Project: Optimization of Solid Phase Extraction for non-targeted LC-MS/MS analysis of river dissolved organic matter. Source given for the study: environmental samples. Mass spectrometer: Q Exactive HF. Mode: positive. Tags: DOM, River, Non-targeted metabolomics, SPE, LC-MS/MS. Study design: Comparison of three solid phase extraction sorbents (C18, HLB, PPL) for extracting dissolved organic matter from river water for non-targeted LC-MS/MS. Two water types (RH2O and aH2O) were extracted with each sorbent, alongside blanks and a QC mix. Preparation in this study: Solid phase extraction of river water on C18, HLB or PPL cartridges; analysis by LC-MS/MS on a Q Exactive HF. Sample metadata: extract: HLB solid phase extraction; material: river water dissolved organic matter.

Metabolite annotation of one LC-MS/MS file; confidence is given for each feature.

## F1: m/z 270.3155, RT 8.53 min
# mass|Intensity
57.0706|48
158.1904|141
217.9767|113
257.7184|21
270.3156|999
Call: The ion is C18H40N+. Class: Organonitrogen compounds.
Peak assignments: m/z 57.0706 C4H9+; m/z 158.1904 C10H24N+; m/z 270.3156 C18H40N+ (precursor)

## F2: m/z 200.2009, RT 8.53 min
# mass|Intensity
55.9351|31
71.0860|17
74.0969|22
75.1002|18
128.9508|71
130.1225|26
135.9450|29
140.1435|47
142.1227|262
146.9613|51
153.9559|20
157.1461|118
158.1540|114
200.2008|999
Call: Likely formula C12H25NO ([M+H]+, ion C12H26NO+).
Peak assignments: m/z 71.0860 C5H11+; m/z 74.0969 C4H12N+; m/z 130.1225 C7H16NO+ loss of C5H10; m/z 140.1435 C9H18N+ loss of C3H8O; m/z 142.1227 C8H16NO+ loss of C4H10; m/z 158.1540 C9H20NO+ loss of C3H6; m/z 200.2008 C12H26NO+ (precursor)

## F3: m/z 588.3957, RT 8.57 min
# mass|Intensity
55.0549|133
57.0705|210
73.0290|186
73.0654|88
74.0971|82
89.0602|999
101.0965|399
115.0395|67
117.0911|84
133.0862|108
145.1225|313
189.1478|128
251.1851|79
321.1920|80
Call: Likely formula C27H54O12 ([M+NH4]+, ion C27H58NO12+).
Peak assignments: m/z 55.0549 C4H7+; m/z 57.0705 C4H9+; m/z 73.0290 C3H5O2+; m/z 73.0654 C4H9O+; m/z 89.0602 C4H9O2+; m/z 101.0965 C6H13O+; m/z 115.0395 C5H7O3+; m/z 117.0911 C6H13O2+; m/z 133.0862 C6H13O3+; m/z 145.1225 C8H17O2+; m/z 189.1478 C10H21O3+; m/z 251.1851 C12H27O5+; m/z 321.1920 C15H29O7+

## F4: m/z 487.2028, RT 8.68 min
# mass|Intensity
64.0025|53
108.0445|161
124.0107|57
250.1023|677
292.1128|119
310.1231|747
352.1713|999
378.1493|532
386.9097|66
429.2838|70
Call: Likely formula C29H27FN2O4 ([M+H]+, ion C29H28FN2O4+).
Possible structures for C29H27FN2O4 [M+H]+ (probability): CC(C)c1c(C(=O)Nc2ccc(O)cc2)c(-c2ccccc2)c(-c2ccc(F)cc2)n1CCC(=O)O (in silico) 22%; none of these 78%
Peak assignments: m/z 108.0445 C6H6NO+; m/z 250.1023 C17H13FN+; m/z 310.1231 C22H16NO+; m/z 352.1713 C22H23FNO2+; m/z 378.1493 C26H20NO2+

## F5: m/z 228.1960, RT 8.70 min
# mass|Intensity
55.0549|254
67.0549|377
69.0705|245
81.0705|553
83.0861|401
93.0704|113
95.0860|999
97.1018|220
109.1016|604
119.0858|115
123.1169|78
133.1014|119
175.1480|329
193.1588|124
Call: The ion is C13H26NO2+. Class: Fatty Acyls.
Peak assignments: m/z 55.0549 C4H7+; m/z 67.0549 C5H7+; m/z 69.0705 C5H9+; m/z 81.0705 C6H9+; m/z 83.0861 C6H11+; m/z 93.0704 C7H9+; m/z 95.0860 C7H11+; m/z 97.1018 C7H13+; m/z 109.1016 C8H13+; m/z 119.0858 C9H11+; m/z 123.1169 C9H15+; m/z 133.1014 C10H13+ loss of C3H13NO2; m/z 175.1480 C13H19+ loss of 2 H2O + NH3; m/z 193.1588 C13H21O+ loss of H2O + NH3

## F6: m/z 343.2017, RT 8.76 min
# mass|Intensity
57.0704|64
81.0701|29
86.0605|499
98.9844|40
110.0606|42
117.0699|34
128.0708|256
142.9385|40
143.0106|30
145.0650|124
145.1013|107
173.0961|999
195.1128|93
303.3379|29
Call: Likely formula C20H26N2O3 ([M+H]+, ion C20H27N2O3+).
Peak assignments: m/z 57.0704 C4H9+; m/z 86.0605 C4H8NO+; m/z 110.0606 C6H8NO+; m/z 128.0708 C6H10NO2+; m/z 145.0650 C10H9O+; m/z 145.1013 C11H13+; m/z 173.0961 C12H13O+; m/z 195.1128 C10H15N2O2+

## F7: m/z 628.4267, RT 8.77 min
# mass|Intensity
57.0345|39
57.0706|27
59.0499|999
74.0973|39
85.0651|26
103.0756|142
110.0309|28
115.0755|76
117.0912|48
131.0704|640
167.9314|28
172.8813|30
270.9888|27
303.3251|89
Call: Likely formula C30H58O12 ([M+NH4]+, ion C30H62NO12+).
Peak assignments: m/z 59.0499 C3H7O+; m/z 103.0756 C5H11O2+; m/z 115.0755 C6H11O2+; m/z 117.0912 C6H13O2+; m/z 131.0704 C6H11O3+

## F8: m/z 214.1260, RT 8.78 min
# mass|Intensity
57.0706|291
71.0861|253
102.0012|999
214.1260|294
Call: Best structure, with high confidence: Octhilinone, CCCCCCCCn1sccc1=O (C11H19NOS, [M+H]+).
Possible structures for C11H19NOS [M+H]+ (probability): Octhilinone, CCCCCCCCn1sccc1=O 97%; none of these 3%
Peak assignments: m/z 57.0706 C4H9+; m/z 71.0861 C5H11+; m/z 102.0012 C3H4NOS+; m/z 214.1260 C11H20NOS+ (precursor)

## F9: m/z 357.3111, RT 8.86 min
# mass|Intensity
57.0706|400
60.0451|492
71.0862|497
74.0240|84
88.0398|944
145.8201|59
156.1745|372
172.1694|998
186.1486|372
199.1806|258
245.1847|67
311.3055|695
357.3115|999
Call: Likely formula C20H40N2O3 ([M+H]+, ion C20H41N2O3+). Class: Carboxylic acids and derivatives.
Peak assignments: m/z 57.0706 C4H9+; m/z 60.0451 C2H6NO+; m/z 71.0862 C5H11+; m/z 74.0240 C2H4NO2+; m/z 88.0398 C3H6NO2+; m/z 156.1745 C10H22N+; m/z 172.1694 C10H22NO+; m/z 186.1486 C10H20NO2+; m/z 199.1806 C11H23N2O+; m/z 311.3055 C19H39N2O+ loss of CH2O2; m/z 357.3115 C20H41N2O3+ (precursor)

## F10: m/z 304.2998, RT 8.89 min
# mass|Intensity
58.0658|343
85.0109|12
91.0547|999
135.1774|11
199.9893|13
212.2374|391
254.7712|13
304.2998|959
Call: [M]+ of C21H38N: Benzododecinium, CCCCCCCCCCCC[N+](C)(C)Cc1ccccc1, or an isomer much like it. Class: Benzene and substituted derivatives.
Possible structures for C21H38N [M]+ (probability): Benzododecinium, CCCCCCCCCCCC[N+](C)(C)Cc1ccccc1 97%; none of these 3%
Peak assignments: m/z 58.0658 C3H8N+; m/z 91.0547 C7H7+; m/z 212.2374 C14H30N+ loss of C7H8; m/z 304.2998 C21H38N+ (precursor)

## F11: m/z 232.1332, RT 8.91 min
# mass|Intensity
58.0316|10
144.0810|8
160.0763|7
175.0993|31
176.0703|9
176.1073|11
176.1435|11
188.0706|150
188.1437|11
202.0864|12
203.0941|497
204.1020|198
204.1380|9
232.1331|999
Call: [M+H]+ of 7-Diethylamino-4-methylcoumarin (C14H17NO2); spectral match. c1c(N(CC)CC)ccc2c(C)cc(=O)oc12. Class: Phenylpropanoids and polyketides / Coumarins and derivatives.
Peak assignments: m/z 144.0810 C10H10N+ loss of C4H8O2; m/z 160.0763 C10H10NO+ loss of C4H8O; m/z 176.0703 C10H10NO2+ loss of C4H8; m/z 176.1073 C11H14NO+ loss of C3H4O; m/z 176.1435 C12H18N+ loss of C2O2; m/z 188.0706 C11H10NO2+ loss of C3H8; m/z 188.1437 C13H18N+ loss of CO2; m/z 202.0864 C12H12NO2+ loss of C2H6; m/z 203.0941 C12H13NO2+•; m/z 204.1020 C12H14NO2+ loss of C2H4; m/z 232.1331 C14H18NO2+ (precursor)

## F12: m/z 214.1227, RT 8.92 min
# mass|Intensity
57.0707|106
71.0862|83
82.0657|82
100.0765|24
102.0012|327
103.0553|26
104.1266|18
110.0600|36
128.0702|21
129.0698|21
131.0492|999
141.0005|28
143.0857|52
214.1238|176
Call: The ion is C14H16NO+.
Peak assignments: m/z 57.0707 C4H9+; m/z 71.0862 C5H11+; m/z 82.0657 C5H8N+; m/z 131.0492 C9H7O+ loss of C5H9N; m/z 143.0857 C11H11+ loss of C3H5NO; m/z 214.1238 C14H16NO+ (precursor)

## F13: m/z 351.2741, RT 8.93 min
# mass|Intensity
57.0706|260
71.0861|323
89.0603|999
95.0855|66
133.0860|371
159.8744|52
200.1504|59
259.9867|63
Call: Likely formula C18H38O6 ([M+H]+, ion C18H39O6+). Class: Organooxygen compounds.
Possible structures for C18H38O6 [M+H]+ (probability): 3,6,9,12,15-Pentaoxatricosan-1-ol, CCCCCCCCOCCOCCOCCOCCOCCO 46%; none of these 54%
Peak assignments: m/z 57.0706 C4H9+; m/z 71.0861 C5H11+; m/z 89.0603 C4H9O2+; m/z 95.0855 C7H11+; m/z 133.0860 C6H13O3+

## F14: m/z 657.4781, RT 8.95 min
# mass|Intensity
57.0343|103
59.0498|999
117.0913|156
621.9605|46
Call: Best structure, with high confidence: PPG (11), CC(O)COC(C)COC(C)COC(C)COC(C)COC(C)COC(C)COC(C)COC(C)COC(C)COC(C)CO (C33H68O12, [M+H]+). Class: Organooxygen compounds.
Possible structures for C33H68O12 [M+H]+ (probability): PPG (11), CC(O)COC(C)COC(C)COC(C)COC(C)COC(C)COC(C)COC(C)COC(C)COC(C)COC(C)CO 96%; none of these 4%
Peak assignments: m/z 57.0343 C3H5O+; m/z 59.0498 C3H7O+; m/z 117.0913 C6H13O2+

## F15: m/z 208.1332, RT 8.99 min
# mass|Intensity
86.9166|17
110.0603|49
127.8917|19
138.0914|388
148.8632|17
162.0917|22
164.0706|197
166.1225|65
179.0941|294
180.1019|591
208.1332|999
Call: The ion is C12H18NO2+. Class: Organooxygen compounds.
Peak assignments: m/z 110.0603 C6H8NO+ loss of C6H10O; m/z 138.0914 C8H12NO+ loss of C4H6O; m/z 164.0706 C9H10NO2+ loss of C3H8; m/z 166.1225 C10H16NO+ loss of C2H2O; m/z 179.0941 C10H13NO2+•; m/z 180.1019 C10H14NO2+ loss of C2H4; m/z 208.1332 C12H18NO2+ (precursor)

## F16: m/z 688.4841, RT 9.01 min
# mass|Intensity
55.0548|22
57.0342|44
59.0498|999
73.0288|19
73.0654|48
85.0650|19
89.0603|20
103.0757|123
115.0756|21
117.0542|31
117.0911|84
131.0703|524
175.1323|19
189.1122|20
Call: Likely formula C33H66O13 ([M+NH4]+, ion C33H70NO13+). Class: Organooxygen compounds.
Possible structures for C33H66O13 [M+NH4]+ (probability): CC(O)COC(C)COC(C)COC(C)COC(C)COC(C)COC(C)COC(C)COC(C)COC(C)COC(C)C(=O)O (in silico) 10%; CC(O)COC(C)COC(C)COC(C)COC(C)COC(C)COC(C)COC(C)COC(C)COC(C)COCCC(=O)O 8%; none of these 82%
Peak assignments: m/z 57.0342 C3H5O+; m/z 59.0498 C3H7O+; m/z 73.0654 C4H9O+; m/z 103.0757 C5H11O2+; m/z 117.0911 C6H13O2+; m/z 131.0703 C6H11O3+

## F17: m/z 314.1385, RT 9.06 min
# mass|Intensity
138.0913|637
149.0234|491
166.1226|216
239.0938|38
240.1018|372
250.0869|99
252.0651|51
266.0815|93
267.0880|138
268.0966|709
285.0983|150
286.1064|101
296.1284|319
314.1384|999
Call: C18H19NO4, seen as [M+H]+. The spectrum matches 2-[4-(Diethylamino)-2-hydroxybenzoyl]benzoic acid, CCN(CC)c1ccc(C(=O)c2ccccc2C(=O)O)c(O)c1 (MSI level 2).
Peak assignments: m/z 138.0913 C8H12NO+; m/z 149.0234 C8H5O3+; m/z 166.1226 C10H16NO+; m/z 240.1018 C15H14NO2+ loss of C3H6O2; m/z 250.0869 C16H12NO2+ loss of C2H8O2; m/z 252.0651 C15H10NO3+ loss of C3H10O; m/z 266.0815 C16H12NO3+ loss of C2H8O; m/z 268.0966 C16H14NO3+ loss of C2H6O; m/z 296.1284 C18H18NO3+ loss of H2O; m/z 314.1384 C18H20NO4+ (precursor)

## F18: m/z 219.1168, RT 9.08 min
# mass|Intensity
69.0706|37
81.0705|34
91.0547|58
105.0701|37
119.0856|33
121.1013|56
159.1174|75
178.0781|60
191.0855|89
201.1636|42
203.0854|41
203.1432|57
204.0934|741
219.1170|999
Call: The ion is C17H15+.
Peak assignments: m/z 69.0706 C5H9+; m/z 81.0705 C6H9+; m/z 91.0547 C7H7+; m/z 105.0701 C8H9+; m/z 119.0856 C9H11+; m/z 191.0855 C15H11+ loss of C2H4; m/z 203.0854 C16H11+ loss of CH4; m/z 204.0934 C16H12+•; m/z 219.1170 C17H15+ (precursor)

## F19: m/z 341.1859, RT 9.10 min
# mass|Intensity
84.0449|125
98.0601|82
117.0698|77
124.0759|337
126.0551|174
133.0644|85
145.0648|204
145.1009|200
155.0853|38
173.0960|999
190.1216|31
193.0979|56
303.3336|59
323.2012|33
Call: The ion is C20H25N2O3+.
Peak assignments: m/z 84.0449 C4H6NO+; m/z 98.0601 C5H8NO+; m/z 117.0698 C9H9+; m/z 124.0759 C7H10NO+; m/z 126.0551 C6H8NO2+; m/z 133.0644 C9H9O+; m/z 145.0648 C10H9O+; m/z 145.1009 C11H13+; m/z 173.0960 C12H13O+; m/z 193.0979 C10H13N2O2+

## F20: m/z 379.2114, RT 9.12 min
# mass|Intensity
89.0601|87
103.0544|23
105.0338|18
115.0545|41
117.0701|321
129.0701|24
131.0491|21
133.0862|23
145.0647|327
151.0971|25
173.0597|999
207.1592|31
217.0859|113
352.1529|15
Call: The ion is C21H31O6+. Class: Benzene and substituted derivatives.
Peak assignments: m/z 115.0545 C9H7+; m/z 117.0701 C9H9+; m/z 145.0647 C10H9O+; m/z 173.0597 C11H9O2+; m/z 217.0859 C13H13O3+

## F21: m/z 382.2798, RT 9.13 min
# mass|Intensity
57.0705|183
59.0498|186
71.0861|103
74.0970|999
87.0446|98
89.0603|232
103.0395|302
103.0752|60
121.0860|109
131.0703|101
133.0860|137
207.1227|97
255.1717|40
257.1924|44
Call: The ion is C18H40NO7+.
Peak assignments: m/z 57.0705 C4H9+; m/z 59.0498 C3H7O+; m/z 71.0861 C5H11+; m/z 87.0446 C4H7O2+; m/z 89.0603 C4H9O2+; m/z 103.0395 C4H7O3+; m/z 103.0752 C5H11O2+; m/z 121.0860 C5H13O3+; m/z 131.0703 C6H11O3+; m/z 133.0860 C6H13O3+; m/z 207.1227 C9H19O5+

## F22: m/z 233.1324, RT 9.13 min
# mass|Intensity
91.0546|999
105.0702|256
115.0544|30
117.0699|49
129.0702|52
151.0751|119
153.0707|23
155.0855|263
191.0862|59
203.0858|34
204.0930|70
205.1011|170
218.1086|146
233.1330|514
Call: The ion is C18H17+.
Peak assignments: m/z 91.0546 C7H7+; m/z 105.0702 C8H9+; m/z 117.0699 C9H9+; m/z 129.0702 C10H9+; m/z 155.0855 C12H11+ loss of C6H6; m/z 191.0862 C15H11+ loss of C3H6; m/z 205.1011 C16H13+ loss of C2H4; m/z 218.1086 C17H14+•; m/z 233.1330 C18H17+ (precursor)

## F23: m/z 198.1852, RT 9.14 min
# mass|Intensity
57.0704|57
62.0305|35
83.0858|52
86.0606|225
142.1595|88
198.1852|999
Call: Likely formula C12H23NO ([M+H]+, ion C12H24NO+).
Possible structures for C12H23NO [M+H]+ (probability): N-Octyl-2-pyrrolidone, CCCCCCCCN1CCCC1=O 47%; none of these 53%
Peak assignments: m/z 57.0704 C4H9+; m/z 83.0858 C6H11+; m/z 86.0606 C4H8NO+; m/z 142.1595 C9H20N+ loss of C3H4O; m/z 198.1852 C12H24NO+ (precursor)

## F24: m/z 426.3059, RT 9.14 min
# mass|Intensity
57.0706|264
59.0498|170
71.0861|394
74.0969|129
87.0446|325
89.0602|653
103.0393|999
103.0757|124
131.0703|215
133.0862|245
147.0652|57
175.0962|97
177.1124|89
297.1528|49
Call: Likely formula C20H40O8 ([M+NH4]+, ion C20H44NO8+). Class: Carboxylic acids and derivatives.
Possible structures for C20H40O8 [M+NH4]+ (probability): CCCCCCCCOCCOCCOCCOCCOCCOCC(=O)O 44%; none of these 56%
Peak assignments: m/z 57.0706 C4H9+; m/z 59.0498 C3H7O+; m/z 71.0861 C5H11+; m/z 87.0446 C4H7O2+; m/z 89.0602 C4H9O2+; m/z 103.0393 C4H7O3+; m/z 103.0757 C5H11O2+; m/z 131.0703 C6H11O3+; m/z 133.0862 C6H13O3+; m/z 147.0652 C6H11O4+; m/z 175.0962 C8H15O4+; m/z 177.1124 C8H17O4+

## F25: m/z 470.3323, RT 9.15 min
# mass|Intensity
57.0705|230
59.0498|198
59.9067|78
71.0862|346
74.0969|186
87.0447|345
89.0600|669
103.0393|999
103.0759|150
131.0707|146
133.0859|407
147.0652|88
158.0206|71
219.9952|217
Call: Likely formula C22H44O9 ([M+NH4]+, ion C22H48NO9+).
Possible structures for C22H44O9 [M+NH4]+ (probability): CCCCCCCCOCCOCCOCCOCCOCCOCCOCC(=O)O 41%; none of these 59%
Peak assignments: m/z 57.0705 C4H9+; m/z 59.0498 C3H7O+; m/z 71.0862 C5H11+; m/z 87.0447 C4H7O2+; m/z 89.0600 C4H9O2+; m/z 103.0393 C4H7O3+; m/z 103.0759 C5H11O2+; m/z 131.0707 C6H11O3+; m/z 133.0859 C6H13O3+; m/z 147.0652 C6H11O4+

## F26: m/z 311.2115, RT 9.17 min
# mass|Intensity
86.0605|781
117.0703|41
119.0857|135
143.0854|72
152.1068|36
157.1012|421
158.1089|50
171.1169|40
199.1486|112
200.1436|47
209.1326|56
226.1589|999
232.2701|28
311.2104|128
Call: The ion is C20H27N2O+.
Peak assignments: m/z 86.0605 C4H8NO+; m/z 117.0703 C9H9+; m/z 119.0857 C9H11+; m/z 143.0854 C11H11+; m/z 157.1012 C12H13+; m/z 171.1169 C13H15+; m/z 199.1486 C15H19+; m/z 200.1436 C14H18N+; m/z 209.1326 C16H17+; m/z 226.1589 C16H20N+ loss of C4H7NO; m/z 311.2104 C20H27N2O+ (precursor)

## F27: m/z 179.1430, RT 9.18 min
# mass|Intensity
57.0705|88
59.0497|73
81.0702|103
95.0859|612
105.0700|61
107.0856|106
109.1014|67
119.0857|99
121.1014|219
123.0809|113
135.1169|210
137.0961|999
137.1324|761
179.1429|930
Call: Likely formula C12H18O ([M+H]+, ion C12H19O+).
Peak assignments: m/z 57.0705 C4H9+; m/z 59.0497 C3H7O+; m/z 81.0702 C6H9+ loss of C6H10O; m/z 95.0859 C7H11+ loss of C5H8O; m/z 105.0700 C8H9+ loss of C4H10O; m/z 107.0856 C8H11+ loss of C4H8O; m/z 109.1014 C8H13+ loss of C4H6O; m/z 119.0857 C9H11+ loss of C3H8O; m/z 121.1014 C9H13+ loss of C3H6O; m/z 123.0809 C8H11O+ loss of C4H8; m/z 135.1169 C10H15+ loss of C2H4O; m/z 137.0961 C9H13O+ loss of C3H6; m/z 137.1324 C10H17+ loss of C2H2O; m/z 179.1429 C12H19O+ (precursor)

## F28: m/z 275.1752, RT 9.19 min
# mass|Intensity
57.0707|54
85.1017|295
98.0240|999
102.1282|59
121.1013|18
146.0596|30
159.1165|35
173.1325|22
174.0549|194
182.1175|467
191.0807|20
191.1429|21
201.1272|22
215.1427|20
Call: Likely formula C16H22N2O2 ([M+H]+, ion C16H23N2O2+). Class: Benzene and substituted derivatives.
Peak assignments: m/z 57.0707 C4H9+; m/z 85.1017 C6H13+; m/z 98.0240 C4H4NO2+; m/z 102.1282 C6H16N+; m/z 174.0549 C10H8NO2+; m/z 182.1175 C10H16NO2+ loss of C6H7N

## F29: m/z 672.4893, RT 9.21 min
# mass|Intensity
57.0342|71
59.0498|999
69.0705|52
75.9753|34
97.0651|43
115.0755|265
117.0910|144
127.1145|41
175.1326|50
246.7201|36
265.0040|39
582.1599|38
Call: Likely formula C33H66O12 ([M+NH4]+, ion C33H70NO12+). Class: Organooxygen compounds.
Possible structures for C33H66O12 [M+NH4]+ (probability): CC(O)COC(C)COC(C)COC(C)COC(C)COC(C)COC(C)COC(C)COC(C)COC(C)COCC1CO1 (in silico) 8%; CC(CO)OCC(C)OCC(C)OCC(C)OCC(C)OCC(C)OCC(C)OCC(C)OCC(C)OCC(C)OCC1CO1 (in silico) 3%; none of these 89%
Peak assignments: m/z 57.0342 C3H5O+; m/z 59.0498 C3H7O+; m/z 69.0705 C5H9+; m/z 97.0651 C6H9O+; m/z 115.0755 C6H11O2+; m/z 117.0910 C6H13O2+; m/z 175.1326 C9H19O3+

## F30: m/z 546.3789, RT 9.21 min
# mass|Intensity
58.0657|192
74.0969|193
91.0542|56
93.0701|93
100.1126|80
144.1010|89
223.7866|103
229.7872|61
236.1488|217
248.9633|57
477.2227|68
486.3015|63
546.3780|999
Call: Lipid: LDGTS 22:6 (C32H51NO6, [M+H]+).
Peak assignments: m/z 58.0657 C3H8N+; m/z 74.0969 C4H12N+; m/z 91.0542 C7H7+; m/z 93.0701 C7H9+; m/z 100.1126 C6H14N+; m/z 236.1488 C10H22NO5+; m/z 546.3780 C32H52NO6+ (precursor)

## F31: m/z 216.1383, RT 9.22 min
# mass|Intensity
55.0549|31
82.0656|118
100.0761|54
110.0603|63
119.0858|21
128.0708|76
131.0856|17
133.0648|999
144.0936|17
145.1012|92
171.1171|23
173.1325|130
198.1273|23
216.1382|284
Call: Likely formula C14H17NO ([M+H]+, ion C14H18NO+).
Peak assignments: m/z 82.0656 C5H8N+; m/z 100.0761 C5H10NO+; m/z 110.0603 C6H8NO+; m/z 133.0648 C9H9O+ loss of C5H9N; m/z 145.1012 C11H13+ loss of C3H5NO; m/z 173.1325 C13H17+ loss of HNCO; m/z 216.1382 C14H18NO+ (precursor)

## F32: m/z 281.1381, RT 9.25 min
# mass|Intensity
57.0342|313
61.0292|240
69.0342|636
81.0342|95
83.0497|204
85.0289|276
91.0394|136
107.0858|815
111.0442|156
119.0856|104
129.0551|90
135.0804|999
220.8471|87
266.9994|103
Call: The ion is C15H21O5+.
Possible structures for C15H22O6 [M+H-H2O]+ (probability): Cc1ccc(C2OC(CO)C(O)C(C(O)CO)O2)cc1C 27%; Cc1ccc(C2OCC(O)C(C(O)C(O)CO)O2)cc1C 9%; Cc1ccc(C2OCC(O)C(C(O)C(O)CO)O2)c(C)c1 7%; none of these 57%
Peak assignments: m/z 57.0342 C3H5O+; m/z 61.0292 C2H5O2+; m/z 69.0342 C4H5O+; m/z 81.0342 C5H5O+; m/z 83.0497 C5H7O+; m/z 85.0289 C4H5O2+; m/z 91.0394 C3H7O3+; m/z 107.0858 C8H11+; m/z 111.0442 C6H7O2+; m/z 119.0856 C9H11+; m/z 129.0551 C6H9O3+; m/z 135.0804 C9H11O+

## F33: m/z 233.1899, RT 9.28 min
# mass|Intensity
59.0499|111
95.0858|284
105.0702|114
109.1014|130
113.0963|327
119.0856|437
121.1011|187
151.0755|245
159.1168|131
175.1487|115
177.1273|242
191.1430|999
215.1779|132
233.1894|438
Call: The ion is C16H25O+.
Peak assignments: m/z 59.0499 C3H7O+; m/z 95.0858 C7H11+; m/z 105.0702 C8H9+; m/z 109.1014 C8H13+; m/z 113.0963 C7H13O+; m/z 119.0856 C9H11+; m/z 121.1011 C9H13+; m/z 159.1168 C12H15+ loss of C4H10O; m/z 175.1487 C13H19+ loss of C3H6O; m/z 177.1273 C12H17O+ loss of C4H8; m/z 191.1430 C13H19O+ loss of C3H6; m/z 233.1894 C16H25O+ (precursor)
